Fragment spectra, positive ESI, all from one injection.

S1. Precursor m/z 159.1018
81.070 / 15 = C6H9+ loss of C2H6O3
90.948 / 8
95.086 / 11 = C7H11+ loss of CH2O2 + H2O
97.065 / 100 = C6H9O+ loss of C2H6O2
98.068 / 8
99.081 / 9 = C6H11O+ loss of C2H4O2
113.060 / 9 = C6H9O2+ loss of C2H6O
113.964 / 33
114.092 / 6
123.081 / 10
125.961 / 5
128.951 / 18
131.974 / 14
135.945 / 9
141.091 / 48 = C8H13O2+ loss of H2O
142.095 / 5
146.961 / 11
153.956 / 6
Identity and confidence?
Ion C8H15O3+, likely [M+H]+ of C8H14O3; structure open. Confidence 0.97. Observed at 0.8 min.

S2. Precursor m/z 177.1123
81.070 / 11 = C6H9+ loss of C2H8O4
91.055 / 10 = C7H7+ loss of CH10O4
95.050 / 5 = C6H7O+ loss of C2H10O3
95.086 / 11 = C7H11+ loss of CH6O4
97.065 / 100 = C6H9O+ loss of C2H8O3
98.069 / 8
99.081 / 5 = C6H11O+ loss of C2H6O3
105.070 / 5 = C8H9+ loss of H8O4
118.047 / 12
119.049 / 39
123.081 / 13
128.951 / 9
136.074 / 6
141.091 / 83 = C8H13O2+ loss of 2 H2O
142.094 / 10
146.961 / 7
147.044 / 12
172.953 / 8
Which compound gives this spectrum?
Ion C8H17O4+, likely [M+H]+ of C8H16O4; structure open. Confidence 0.96. Observed at 0.8 min.
Candidates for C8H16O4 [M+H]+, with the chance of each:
CC(O)C1(O)CCC(O)OC1C (in silico) (18%)
2,3-Dihydropyrenophorolic acid, CC(O)CCC(O)CCC(=O)O (4%)
other (78%)

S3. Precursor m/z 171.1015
81.070 / 44 = C6H9+ loss of C3H6O3
89.071 / 76
93.070 / 26 = C7H9+ loss of C2H6O3
95.050 / 49 = C6H7O+ loss of C3H8O2
97.065 / 35 = C6H9O+ loss of C3H6O2
99.081 / 30 = C6H11O+ loss of C3H4O2
107.086 / 25 = C8H11+ loss of CH2O2 + H2O
109.065 / 60 = C7H9O+ loss of C2H6O2
111.044 / 57 = C6H7O2+ loss of C3H8O
111.081 / 89 = C7H11O+ loss of C2H4O2
113.060 / 26 = C6H9O2+ loss of C3H6O
118.046 / 56
125.060 / 34 = C7H9O2+ loss of C2H6O
130.966 / 30
139.039 / 30
148.977 / 80
149.940 / 26
153.091 / 100 = C9H13O2+ loss of H2O
Which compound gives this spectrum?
Ion C9H15O3+, likely [M+H]+ of C9H14O3; structure open. Confidence 0.98. Observed at 0.7 min.

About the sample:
Source given for the study: environmental samples
Instrument: Q-Exactive
Preparation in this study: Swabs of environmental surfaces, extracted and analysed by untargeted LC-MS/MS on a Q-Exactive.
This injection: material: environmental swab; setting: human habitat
Title: MS Human Habitat Group 2
Tags: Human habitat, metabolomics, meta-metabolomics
